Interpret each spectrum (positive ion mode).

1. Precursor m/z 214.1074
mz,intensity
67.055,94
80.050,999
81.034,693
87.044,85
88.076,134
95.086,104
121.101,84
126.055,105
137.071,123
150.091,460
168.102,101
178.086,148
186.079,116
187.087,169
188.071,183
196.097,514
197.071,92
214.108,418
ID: Ion C10H16NO4+, likely [M+H]+ of C10H15NO4; structure open. Estimated probability 0.85. Retention time: 0.9 min.
Peak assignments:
- 67.055: C5H7+ (C5H9NO4 lost)
- 80.050: C5H6N+ (C5H10O4 lost)
- 81.034: C5H5O+ (C5H11NO3 lost)
- 87.044: C4H7O2+ (C6H9NO2 lost)
- 88.076: C4H10NO+ (C6H6O3 lost)
- 95.086: C7H11+ (C3H5NO4 lost)
- 121.101: C9H13+ (CH3NO4 lost)
- 126.055: C6H8NO2+ (C4H8O2 lost)
- 150.091: C9H12NO+ (CH2O2 + H2O lost)
- 168.102: C9H14NO2+ (CH2O2 lost)
- 178.086: C10H12NO2+ (2 H2O lost)
- 196.097: C10H14NO3+ (H2O lost)
- 214.108: precursor

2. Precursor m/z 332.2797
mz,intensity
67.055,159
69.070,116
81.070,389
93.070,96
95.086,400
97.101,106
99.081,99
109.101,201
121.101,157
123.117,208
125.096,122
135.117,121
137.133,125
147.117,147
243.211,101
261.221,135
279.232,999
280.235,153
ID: Ion C18H38NO4+, likely [M+NH4]+ of C18H34O4; structure open. Estimated probability 0.94. Retention time: 4.6 min.
Peak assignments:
- 67.055: C5H7+
- 69.070: C5H9+
- 81.070: C6H9+
- 93.070: C7H9+
- 95.086: C7H11+
- 97.101: C7H13+
- 99.081: C6H11O+
- 109.101: C8H13+
- 121.101: C9H13+
- 123.117: C9H15+
- 125.096: C8H13O+
- 135.117: C10H15+ (C8H23NO4 lost)
- 137.133: C10H17+ (C8H21NO4 lost)
- 147.117: C11H15+ (C7H23NO4 lost)
- 243.211: C18H27+ (H11NO4 lost)
- 261.221: C18H29O+ (H9NO3 lost)
- 279.232: C18H31O2+ (2 H2O + NH3 lost)

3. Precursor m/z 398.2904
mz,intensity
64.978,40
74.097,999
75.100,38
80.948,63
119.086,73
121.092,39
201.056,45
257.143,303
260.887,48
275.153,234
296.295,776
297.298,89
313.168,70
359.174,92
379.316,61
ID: Composition C22H40NO5+; not identified further. Estimated probability 0.91. Retention time: 5.0 min.
Peak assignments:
- 74.097: C4H12N+
- 119.086: C9H11+
- 296.295: C19H38NO+ (C3H2O4 lost)

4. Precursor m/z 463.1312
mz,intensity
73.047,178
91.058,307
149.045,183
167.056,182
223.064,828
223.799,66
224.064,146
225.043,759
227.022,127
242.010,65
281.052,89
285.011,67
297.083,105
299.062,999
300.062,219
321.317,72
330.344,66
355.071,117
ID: Composition C23H22F3N2O3S+; not identified further. Estimated probability 0.99. Retention time: 6.2 min.
Peak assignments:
- 91.058: C4H11S+
- 242.010: C7H7F3NO3S+
- 281.052: C16H7F2N2O+ (C7H15FO2S lost)
- 299.062: C16H9F2N2O2+ (C7H13FOS lost)
- 355.071: C19H13F2N2OS+ (C4H9FO2 lost)

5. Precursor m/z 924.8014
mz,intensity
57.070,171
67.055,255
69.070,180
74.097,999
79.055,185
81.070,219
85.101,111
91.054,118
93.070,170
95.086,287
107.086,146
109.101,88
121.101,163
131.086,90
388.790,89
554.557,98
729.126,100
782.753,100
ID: Composition C59H106NO6+; not identified further. Likely class: Glycerolipids. Estimated probability 0.93. Retention time: 7.3 min.
Peak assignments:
- 57.070: C4H9+
- 67.055: C5H7+
- 69.070: C5H9+
- 79.055: C6H7+
- 81.070: C6H9+
- 85.101: C6H13+
- 91.054: C7H7+
- 93.070: C7H9+
- 95.086: C7H11+
- 107.086: C8H11+
- 109.101: C8H13+
- 121.101: C9H13+
- 131.086: C10H11+
- 782.753: C56H96N+ (C3H10O6 lost)

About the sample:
Source: Homo sapiens
Mass spectrometer: Q Exactive
Material: human milk
Repository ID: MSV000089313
